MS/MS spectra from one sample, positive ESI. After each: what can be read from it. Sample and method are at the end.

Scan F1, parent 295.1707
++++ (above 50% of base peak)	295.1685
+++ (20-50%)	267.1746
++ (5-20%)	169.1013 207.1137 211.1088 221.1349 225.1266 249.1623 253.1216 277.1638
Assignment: Best ion formula, uncertain: C20H23O2+. Retention time: 8.2 min.
Peak assignments: m/z 169.1013 C13H13+ (C7H10O2 lost); m/z 211.1088 C15H15O+ (C5H8O lost); m/z 225.1266 C16H17O+ (C4H6O lost); m/z 249.1623 C19H21+ (CH2O2 lost); m/z 253.1216 C17H17O2+ (C3H6 lost); m/z 267.1746 C19H23O+ (CO lost); m/z 295.1685 C20H23O2+ precursor

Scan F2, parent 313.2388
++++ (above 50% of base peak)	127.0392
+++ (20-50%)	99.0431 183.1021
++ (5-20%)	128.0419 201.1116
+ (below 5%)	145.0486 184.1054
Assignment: Likely formula C18H32O4 ([M+H]+, ion C18H33O4+). Retention time: 8.8 min.
Peak assignments: m/z 99.0431 C5H7O2+; m/z 127.0392 C6H7O3+ (C12H26O lost); m/z 183.1021 C10H15O3+ (C8H18O lost); m/z 201.1116 C10H17O4+ (C8H16 lost)

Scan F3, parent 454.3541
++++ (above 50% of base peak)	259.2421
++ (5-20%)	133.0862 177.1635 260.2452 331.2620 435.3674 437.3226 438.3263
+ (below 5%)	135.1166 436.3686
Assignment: Likely formula C26H44O5 ([M+NH4]+, ion C26H48NO5+). Retention time: 8.4 min.
Peak assignments: m/z 177.1635 C13H21+; m/z 259.2421 C19H31+ (C7H17NO5 lost); m/z 437.3226 C26H45O5+ (NH3 lost)
Chance of each structure for C26H44O5 [M+NH4]+: CC(C)C1CCC2C(=CCC3C(C)(C(=O)OCCOCCOCCO)CCCC23C)C1 (in silico), p=13%; not listed, p=87%

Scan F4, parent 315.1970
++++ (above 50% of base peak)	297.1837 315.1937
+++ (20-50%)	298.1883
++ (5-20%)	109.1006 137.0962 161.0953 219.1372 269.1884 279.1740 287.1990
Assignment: The ion is C20H27O3+. Retention time: 8.7 min.
Peak assignments: m/z 109.1006 C8H13+; m/z 137.0962 C9H13O+ (C11H14O2 lost); m/z 161.0953 C11H13O+ (C9H14O2 lost); m/z 219.1372 C14H19O2+ (C6H8O lost); m/z 269.1884 C19H25O+ (CH2O2 lost); m/z 279.1740 C20H23O+ (2 H2O lost); m/z 287.1990 C19H27O2+ (CO lost); m/z 297.1837 C20H25O2+ (H2O lost); m/z 315.1937 C20H27O3+ precursor

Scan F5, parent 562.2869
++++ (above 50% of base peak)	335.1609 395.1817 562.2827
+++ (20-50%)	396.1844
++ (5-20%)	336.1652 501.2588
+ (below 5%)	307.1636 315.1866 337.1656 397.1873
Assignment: Not annotated. Retention time: 8.0 min.

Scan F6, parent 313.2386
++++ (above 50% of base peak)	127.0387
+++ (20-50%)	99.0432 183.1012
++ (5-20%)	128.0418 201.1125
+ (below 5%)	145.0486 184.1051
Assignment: Likely formula C18H32O4 ([M+H]+, ion C18H33O4+). Retention time: 8.8 min.
Peak assignments: m/z 99.0432 C5H7O2+; m/z 127.0387 C6H7O3+ (C12H26O lost); m/z 183.1012 C10H15O3+ (C8H18O lost); m/z 201.1125 C10H17O4+ (C8H16 lost)

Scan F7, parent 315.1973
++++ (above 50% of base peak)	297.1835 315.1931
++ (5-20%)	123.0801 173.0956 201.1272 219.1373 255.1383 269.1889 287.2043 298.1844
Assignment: The ion is C20H27O3+. Retention time: 8.6 min.
Peak assignments: m/z 123.0801 C8H11O+ (C12H16O2 lost); m/z 173.0956 C12H13O+ (C8H14O2 lost); m/z 201.1272 C14H17O+ (C6H10O2 lost); m/z 219.1373 C14H19O2+ (C6H8O lost); m/z 255.1383 C17H19O2+ (C3H8O lost); m/z 269.1889 C19H25O+ (CH2O2 lost); m/z 297.1835 C20H25O2+ (H2O lost); m/z 315.1931 C20H27O3+ precursor

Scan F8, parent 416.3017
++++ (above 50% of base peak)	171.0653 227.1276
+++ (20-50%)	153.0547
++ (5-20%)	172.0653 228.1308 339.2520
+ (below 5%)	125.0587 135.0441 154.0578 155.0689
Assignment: The ion is C22H42NO6+. Retention time: 8.7 min.
Peak assignments: m/z 125.0587 C7H9O2+; m/z 135.0441 C8H7O2+; m/z 153.0547 C8H9O3+; m/z 155.0689 C8H11O3+; m/z 171.0653 C8H11O4+; m/z 227.1276 C12H19O4+ (C10H23NO2 lost); m/z 339.2520 C20H35O4+ (C2H7NO2 lost)

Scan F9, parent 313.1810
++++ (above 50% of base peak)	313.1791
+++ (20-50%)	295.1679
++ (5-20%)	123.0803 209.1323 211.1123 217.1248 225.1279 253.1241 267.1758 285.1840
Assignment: Best ion formula, uncertain: C20H25O3+. Retention time: 8.0 min.
Peak assignments: m/z 123.0803 C8H11O+ (C12H14O2 lost); m/z 209.1323 C16H17+ (C4H8O3 lost); m/z 211.1123 C15H15O+ (C5H10O2 lost); m/z 225.1279 C16H17O+ (C4H8O2 lost); m/z 253.1241 C17H17O2+ (C3H8O lost); m/z 267.1758 C19H23O+ (CH2O2 lost); m/z 285.1840 C19H25O2+ (CO lost); m/z 295.1679 C20H23O2+ (H2O lost); m/z 313.1791 C20H25O3+ precursor

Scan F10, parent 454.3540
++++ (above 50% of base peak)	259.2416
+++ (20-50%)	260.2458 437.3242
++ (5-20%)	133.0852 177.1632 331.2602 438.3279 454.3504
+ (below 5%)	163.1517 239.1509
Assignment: Likely formula C26H44O5 ([M+NH4]+, ion C26H48NO5+). Likely class: Prenol lipids. Retention time: 8.0 min.
Peak assignments: m/z 177.1632 C13H21+; m/z 259.2416 C19H31+ (C7H17NO5 lost); m/z 437.3242 C26H45O5+ (NH3 lost); m/z 454.3504 C26H48NO5+ precursor
Chance of each structure for C26H44O5 [M+NH4]+: CC(C)C1CCC2C(=CCC3C(C)(C(=O)OCCOCCOCCO)CCCC23C)C1 (in silico), p=13%; not listed, p=87%

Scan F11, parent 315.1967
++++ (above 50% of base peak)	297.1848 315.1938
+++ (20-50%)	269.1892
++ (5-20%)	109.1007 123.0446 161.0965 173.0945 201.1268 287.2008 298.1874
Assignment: The ion is C20H27O3+. Retention time: 8.6 min.
Peak assignments: m/z 109.1007 C8H13+; m/z 123.0446 C7H7O2+ (C13H20O lost); m/z 161.0965 C11H13O+ (C9H14O2 lost); m/z 173.0945 C12H13O+ (C8H14O2 lost); m/z 201.1268 C14H17O+ (C6H10O2 lost); m/z 269.1892 C19H25O+ (CH2O2 lost); m/z 287.2008 C19H27O2+ (CO lost); m/z 297.1848 C20H25O2+ (H2O lost); m/z 315.1938 C20H27O3+ precursor

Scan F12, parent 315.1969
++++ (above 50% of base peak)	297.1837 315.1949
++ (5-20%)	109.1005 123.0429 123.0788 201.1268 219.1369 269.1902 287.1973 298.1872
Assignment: The ion is C20H27O3+. Retention time: 8.6 min.
Peak assignments: m/z 109.1005 C8H13+; m/z 123.0429 C7H7O2+ (C13H20O lost); m/z 123.0788 C8H11O+ (C12H16O2 lost); m/z 201.1268 C14H17O+ (C6H10O2 lost); m/z 219.1369 C14H19O2+ (C6H8O lost); m/z 269.1902 C19H25O+ (CH2O2 lost); m/z 287.1973 C19H27O2+ (CO lost); m/z 297.1837 C20H25O2+ (H2O lost); m/z 315.1949 C20H27O3+ precursor

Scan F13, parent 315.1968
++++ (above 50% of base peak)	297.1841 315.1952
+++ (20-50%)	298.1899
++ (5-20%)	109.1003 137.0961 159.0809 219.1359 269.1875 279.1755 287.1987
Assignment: The ion is C20H27O3+. Retention time: 8.6 min.
Peak assignments: m/z 109.1003 C8H13+; m/z 137.0961 C9H13O+ (C11H14O2 lost); m/z 159.0809 C11H11O+ (C9H16O2 lost); m/z 219.1359 C14H19O2+ (C6H8O lost); m/z 269.1875 C19H25O+ (CH2O2 lost); m/z 279.1755 C20H23O+ (2 H2O lost); m/z 287.1987 C19H27O2+ (CO lost); m/z 297.1841 C20H25O2+ (H2O lost); m/z 315.1952 C20H27O3+ precursor

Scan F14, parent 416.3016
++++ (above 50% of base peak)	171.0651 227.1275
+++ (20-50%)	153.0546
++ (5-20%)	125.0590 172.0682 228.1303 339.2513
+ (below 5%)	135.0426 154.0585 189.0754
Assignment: The ion is C22H42NO6+. Retention time: 8.8 min.
Peak assignments: m/z 125.0590 C7H9O2+; m/z 135.0426 C8H7O2+; m/z 153.0546 C8H9O3+; m/z 171.0651 C8H11O4+; m/z 227.1275 C12H19O4+ (C10H23NO2 lost); m/z 339.2513 C20H35O4+ (C2H7NO2 lost)

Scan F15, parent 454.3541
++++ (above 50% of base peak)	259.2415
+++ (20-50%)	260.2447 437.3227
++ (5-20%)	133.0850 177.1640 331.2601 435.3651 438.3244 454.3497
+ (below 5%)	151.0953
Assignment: Likely formula C26H44O5 ([M+NH4]+, ion C26H48NO5+). Retention time: 8.3 min.
Peak assignments: m/z 177.1640 C13H21+; m/z 259.2415 C19H31+ (C7H17NO5 lost); m/z 437.3227 C26H45O5+ (NH3 lost); m/z 454.3497 C26H48NO5+ precursor
Chance of each structure for C26H44O5 [M+NH4]+: CC(C)C1CCC2C(=CCC3C(C)(C(=O)OCCOCCOCCO)CCCC23C)C1 (in silico), p=13%; not listed, p=87%

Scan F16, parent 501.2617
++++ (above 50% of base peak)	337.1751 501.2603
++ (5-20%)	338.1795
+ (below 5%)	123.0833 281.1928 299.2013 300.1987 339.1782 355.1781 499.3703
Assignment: The ion is C30H38NaO5+. Likely class: Prenol lipids. Another ion of the same compound would help confirm this. Retention time: 7.9 min.
Peak assignments: m/z 299.2013 C20H27O2+; m/z 337.1751 C20H26NaO3+ (C10H12O2 lost); m/z 501.2603 C30H38NaO5+ precursor

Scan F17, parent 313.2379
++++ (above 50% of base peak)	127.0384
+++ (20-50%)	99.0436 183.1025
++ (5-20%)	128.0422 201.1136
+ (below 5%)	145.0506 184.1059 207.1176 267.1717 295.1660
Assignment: Likely formula C18H32O4 ([M+H]+, ion C18H33O4+). Retention time: 8.7 min.
Peak assignments: m/z 99.0436 C5H7O2+; m/z 127.0384 C6H7O3+ (C12H26O lost); m/z 183.1025 C10H15O3+ (C8H18O lost); m/z 201.1136 C10H17O4+ (C8H16 lost)

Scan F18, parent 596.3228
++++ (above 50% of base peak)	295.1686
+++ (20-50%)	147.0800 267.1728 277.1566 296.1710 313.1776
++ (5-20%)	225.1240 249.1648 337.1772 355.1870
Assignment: No annotation. Retention time: 8.8 min.

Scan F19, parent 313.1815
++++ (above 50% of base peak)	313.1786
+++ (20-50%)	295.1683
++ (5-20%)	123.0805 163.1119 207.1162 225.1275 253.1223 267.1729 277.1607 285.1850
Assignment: Best ion formula, uncertain: C20H25O3+. Retention time: 8.0 min.
Peak assignments: m/z 123.0805 C8H11O+ (C12H14O2 lost); m/z 163.1119 C11H15O+ (C9H10O2 lost); m/z 207.1162 C16H15+ (C4H10O3 lost); m/z 225.1275 C16H17O+ (C4H8O2 lost); m/z 253.1223 C17H17O2+ (C3H8O lost); m/z 267.1729 C19H23O+ (CH2O2 lost); m/z 277.1607 C20H21O+ (2 H2O lost); m/z 285.1850 C19H25O2+ (CO lost); m/z 295.1683 C20H23O2+ (H2O lost); m/z 313.1786 C20H25O3+ precursor

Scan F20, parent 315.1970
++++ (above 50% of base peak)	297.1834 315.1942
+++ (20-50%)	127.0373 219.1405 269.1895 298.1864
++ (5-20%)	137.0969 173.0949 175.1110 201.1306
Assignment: The ion is C20H27O3+. Retention time: 8.7 min.
Peak assignments: m/z 127.0373 C6H7O3+ (C14H20 lost); m/z 137.0969 C9H13O+ (C11H14O2 lost); m/z 173.0949 C12H13O+ (C8H14O2 lost); m/z 175.1110 C12H15O+ (C8H12O2 lost); m/z 269.1895 C19H25O+ (CH2O2 lost); m/z 297.1834 C20H25O2+ (H2O lost); m/z 315.1942 C20H27O3+ precursor

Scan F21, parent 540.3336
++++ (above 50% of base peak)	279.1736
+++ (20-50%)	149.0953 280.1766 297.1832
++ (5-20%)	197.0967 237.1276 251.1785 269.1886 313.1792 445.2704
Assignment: Likely formula C32H42O6 ([M+NH4]+, ion C32H46NO6+). Likely class: Prenol lipids. Retention time: 8.8 min.
Peak assignments: m/z 149.0953 C10H13O+; m/z 197.0967 C14H13O+; m/z 237.1276 C17H17O+; m/z 251.1785 C19H23+; m/z 269.1886 C19H25O+; m/z 279.1736 C20H23O+; m/z 297.1832 C20H25O2+; m/z 313.1792 C20H25O3+; m/z 445.2704 C30H37O3+ (C2H9NO3 lost)

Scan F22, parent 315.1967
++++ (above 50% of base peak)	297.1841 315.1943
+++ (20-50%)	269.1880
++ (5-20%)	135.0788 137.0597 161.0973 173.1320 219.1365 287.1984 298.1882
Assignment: The ion is C20H27O3+. Retention time: 8.6 min.
Peak assignments: m/z 135.0788 C9H11O+ (C11H16O2 lost); m/z 137.0597 C8H9O2+ (C12H18O lost); m/z 161.0973 C11H13O+ (C9H14O2 lost); m/z 173.1320 C13H17+ (C7H10O3 lost); m/z 219.1365 C14H19O2+ (C6H8O lost); m/z 269.1880 C19H25O+ (CH2O2 lost); m/z 287.1984 C19H27O2+ (CO lost); m/z 297.1841 C20H25O2+ (H2O lost); m/z 315.1943 C20H27O3+ precursor

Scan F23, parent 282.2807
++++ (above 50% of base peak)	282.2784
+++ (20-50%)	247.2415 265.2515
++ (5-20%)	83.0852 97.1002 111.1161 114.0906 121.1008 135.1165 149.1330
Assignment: C18H35NO, seen as [M+H]+: FA 18:1 amide. Retention time: 7.7 min.
Peak assignments: m/z 83.0852 C6H11+ (C12H25NO lost); m/z 97.1002 C7H13+ (C11H23NO lost); m/z 111.1161 C8H15+ (C10H21NO lost); m/z 114.0906 C6H12NO+ (C12H24 lost); m/z 121.1008 C9H13+ (C9H23NO lost); m/z 135.1165 C10H15+ (C8H21NO lost); m/z 149.1330 C11H17+ (C7H19NO lost); m/z 247.2415 C18H31+ (H2O + NH3 lost); m/z 265.2515 C18H33O+ (NH3 lost); m/z 282.2784 C18H36NO+ precursor

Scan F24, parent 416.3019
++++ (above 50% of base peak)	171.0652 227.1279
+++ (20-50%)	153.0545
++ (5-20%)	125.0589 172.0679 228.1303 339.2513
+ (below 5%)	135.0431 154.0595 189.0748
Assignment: The ion is C22H42NO6+. Likely class: Carboxylic acids and derivatives. Retention time: 8.7 min.
Peak assignments: m/z 125.0589 C7H9O2+; m/z 135.0431 C8H7O2+; m/z 153.0545 C8H9O3+; m/z 171.0652 C8H11O4+; m/z 227.1279 C12H19O4+ (C10H23NO2 lost); m/z 339.2513 C20H35O4+ (C2H7NO2 lost)

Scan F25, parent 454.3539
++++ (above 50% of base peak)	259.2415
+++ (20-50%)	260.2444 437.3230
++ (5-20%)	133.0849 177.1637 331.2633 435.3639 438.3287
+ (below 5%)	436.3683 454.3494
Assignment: Likely formula C26H44O5 ([M+NH4]+, ion C26H48NO5+). Retention time: 8.3 min.
Peak assignments: m/z 177.1637 C13H21+; m/z 259.2415 C19H31+ (C7H17NO5 lost); m/z 437.3230 C26H45O5+ (NH3 lost); m/z 454.3494 C26H48NO5+ precursor
Chance of each structure for C26H44O5 [M+NH4]+: CC(C)C1CCC2C(=CCC3C(C)(C(=O)OCCOCCOCCO)CCCC23C)C1 (in silico), p=13%; not listed, p=87%

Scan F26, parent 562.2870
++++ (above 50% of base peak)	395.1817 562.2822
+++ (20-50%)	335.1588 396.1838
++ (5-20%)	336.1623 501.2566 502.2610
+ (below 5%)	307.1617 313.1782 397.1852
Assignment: Unassigned. Retention time: 8.1 min.

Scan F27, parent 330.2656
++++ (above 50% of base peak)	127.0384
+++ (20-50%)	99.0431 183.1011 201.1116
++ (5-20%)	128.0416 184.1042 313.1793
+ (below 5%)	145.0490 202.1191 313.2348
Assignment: Likely formula C18H32O4 ([M+NH4]+, ion C18H36NO4+). Retention time: 8.7 min.
Peak assignments: m/z 99.0431 C5H7O2+; m/z 127.0384 C6H7O3+; m/z 201.1116 C10H17O4+ (C8H19N lost); m/z 313.2348 C18H33O4+ (NH3 lost)

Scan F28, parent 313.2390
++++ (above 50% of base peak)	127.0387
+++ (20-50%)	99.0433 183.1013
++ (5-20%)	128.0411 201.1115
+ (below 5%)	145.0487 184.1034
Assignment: Likely formula C18H32O4 ([M+H]+, ion C18H33O4+). Retention time: 8.8 min.
Peak assignments: m/z 99.0433 C5H7O2+; m/z 127.0387 C6H7O3+ (C12H26O lost); m/z 183.1013 C10H15O3+ (C8H18O lost); m/z 201.1115 C10H17O4+ (C8H16 lost)

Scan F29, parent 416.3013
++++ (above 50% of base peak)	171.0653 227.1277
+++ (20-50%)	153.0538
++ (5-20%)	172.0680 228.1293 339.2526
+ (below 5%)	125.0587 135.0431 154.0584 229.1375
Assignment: The ion is C22H42NO6+. Retention time: 8.7 min.
Peak assignments: m/z 125.0587 C7H9O2+; m/z 135.0431 C8H7O2+; m/z 153.0538 C8H9O3+; m/z 171.0653 C8H11O4+; m/z 227.1277 C12H19O4+ (C10H23NO2 lost); m/z 339.2526 C20H35O4+ (C2H7NO2 lost)

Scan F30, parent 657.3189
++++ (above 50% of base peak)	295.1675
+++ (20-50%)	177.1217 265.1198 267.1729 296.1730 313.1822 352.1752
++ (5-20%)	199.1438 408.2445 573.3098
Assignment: No annotation. Retention time: 7.9 min.

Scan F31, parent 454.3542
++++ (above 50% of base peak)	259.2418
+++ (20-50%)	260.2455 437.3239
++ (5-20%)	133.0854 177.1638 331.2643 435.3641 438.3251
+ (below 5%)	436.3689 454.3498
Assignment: Likely formula C26H44O5 ([M+NH4]+, ion C26H48NO5+). Likely class: Prenol lipids. Retention time: 8.3 min.
Peak assignments: m/z 177.1638 C13H21+; m/z 259.2418 C19H31+ (C7H17NO5 lost); m/z 437.3239 C26H45O5+ (NH3 lost); m/z 454.3498 C26H48NO5+ precursor
Chance of each structure for C26H44O5 [M+NH4]+: CC(C)C1CCC2C(=CCC3C(C)(C(=O)OCCOCCOCCO)CCCC23C)C1 (in silico), p=13%; not listed, p=87%

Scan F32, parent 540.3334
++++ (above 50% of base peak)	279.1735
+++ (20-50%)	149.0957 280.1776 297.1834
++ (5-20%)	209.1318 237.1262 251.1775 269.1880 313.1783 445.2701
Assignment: Likely formula C32H42O6 ([M+NH4]+, ion C32H46NO6+). Retention time: 8.8 min.
Peak assignments: m/z 149.0957 C10H13O+; m/z 209.1318 C16H17+; m/z 237.1262 C17H17O+; m/z 251.1775 C19H23+; m/z 269.1880 C19H25O+; m/z 279.1735 C20H23O+; m/z 297.1834 C20H25O2+; m/z 313.1783 C20H25O3+; m/z 445.2701 C30H37O3+ (C2H9NO3 lost)

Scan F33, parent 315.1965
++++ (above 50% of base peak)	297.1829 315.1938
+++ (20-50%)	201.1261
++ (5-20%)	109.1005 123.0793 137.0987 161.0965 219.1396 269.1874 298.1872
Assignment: The ion is C20H27O3+. Retention time: 8.7 min.
Peak assignments: m/z 109.1005 C8H13+; m/z 123.0793 C8H11O+ (C12H16O2 lost); m/z 161.0965 C11H13O+ (C9H14O2 lost); m/z 201.1261 C14H17O+ (C6H10O2 lost); m/z 219.1396 C14H19O2+ (C6H8O lost); m/z 269.1874 C19H25O+ (CH2O2 lost); m/z 297.1829 C20H25O2+ (H2O lost); m/z 315.1938 C20H27O3+ precursor

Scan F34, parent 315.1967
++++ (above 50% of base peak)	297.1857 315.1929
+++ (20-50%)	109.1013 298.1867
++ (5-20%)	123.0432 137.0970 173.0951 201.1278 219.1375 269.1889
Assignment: The ion is C20H27O3+. Retention time: 8.5 min.
Peak assignments: m/z 109.1013 C8H13+; m/z 123.0432 C7H7O2+ (C13H20O lost); m/z 137.0970 C9H13O+ (C11H14O2 lost); m/z 173.0951 C12H13O+ (C8H14O2 lost); m/z 201.1278 C14H17O+ (C6H10O2 lost); m/z 219.1375 C14H19O2+ (C6H8O lost); m/z 269.1889 C19H25O+ (CH2O2 lost); m/z 297.1857 C20H25O2+ (H2O lost); m/z 315.1929 C20H27O3+ precursor

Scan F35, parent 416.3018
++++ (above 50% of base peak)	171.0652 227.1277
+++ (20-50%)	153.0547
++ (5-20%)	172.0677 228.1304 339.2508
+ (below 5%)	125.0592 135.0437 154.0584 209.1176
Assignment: The ion is C22H42NO6+. Retention time: 8.7 min.
Peak assignments: m/z 125.0592 C7H9O2+; m/z 153.0547 C8H9O3+; m/z 171.0652 C8H11O4+; m/z 227.1277 C12H19O4+ (C10H23NO2 lost); m/z 339.2508 C20H35O4+ (C2H7NO2 lost)

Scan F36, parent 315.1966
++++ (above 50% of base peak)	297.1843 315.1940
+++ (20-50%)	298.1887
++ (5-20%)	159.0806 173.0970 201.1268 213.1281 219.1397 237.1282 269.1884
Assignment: The ion is C20H27O3+. Retention time: 8.6 min.
Peak assignments: m/z 159.0806 C11H11O+ (C9H16O2 lost); m/z 173.0970 C12H13O+ (C8H14O2 lost); m/z 201.1268 C14H17O+ (C6H10O2 lost); m/z 213.1281 C15H17O+ (C5H10O2 lost); m/z 219.1397 C14H19O2+ (C6H8O lost); m/z 237.1282 C17H17O+ (C3H10O2 lost); m/z 269.1884 C19H25O+ (CH2O2 lost); m/z 297.1843 C20H25O2+ (H2O lost); m/z 315.1940 C20H27O3+ precursor

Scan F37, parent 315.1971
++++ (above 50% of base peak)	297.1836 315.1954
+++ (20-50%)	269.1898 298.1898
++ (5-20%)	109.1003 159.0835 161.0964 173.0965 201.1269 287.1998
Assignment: The ion is C20H27O3+. Retention time: 8.6 min.
Peak assignments: m/z 109.1003 C8H13+; m/z 161.0964 C11H13O+ (C9H14O2 lost); m/z 173.0965 C12H13O+ (C8H14O2 lost); m/z 201.1269 C14H17O+ (C6H10O2 lost); m/z 269.1898 C19H25O+ (CH2O2 lost); m/z 287.1998 C19H27O2+ (CO lost); m/z 297.1836 C20H25O2+ (H2O lost); m/z 315.1954 C20H27O3+ precursor

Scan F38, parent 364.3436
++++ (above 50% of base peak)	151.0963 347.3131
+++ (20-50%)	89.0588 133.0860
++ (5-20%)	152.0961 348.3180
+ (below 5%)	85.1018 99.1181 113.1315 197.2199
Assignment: Likely formula C20H42O4 ([M+NH4]+, ion C20H46NO4+). Retention time: 8.4 min.
Peak assignments: m/z 85.1018 C6H13+; m/z 151.0963 C6H15O4+; m/z 347.3131 C20H43O4+ (NH3 lost)
Chance of each structure for C20H42O4 [M+NH4]+: 2-[2-(2-tetradecoxyethoxy)ethoxy]ethanol, CCCCCCCCCCCCCCOCCOCCOCCO, p=47%; not listed, p=53%

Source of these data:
Source: Euphorbia weberbaueri
Instrument: Maxis II q-TOF
Preparation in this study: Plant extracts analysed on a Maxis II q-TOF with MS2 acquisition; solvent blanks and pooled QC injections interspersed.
Data set: Various plant parts
Accession: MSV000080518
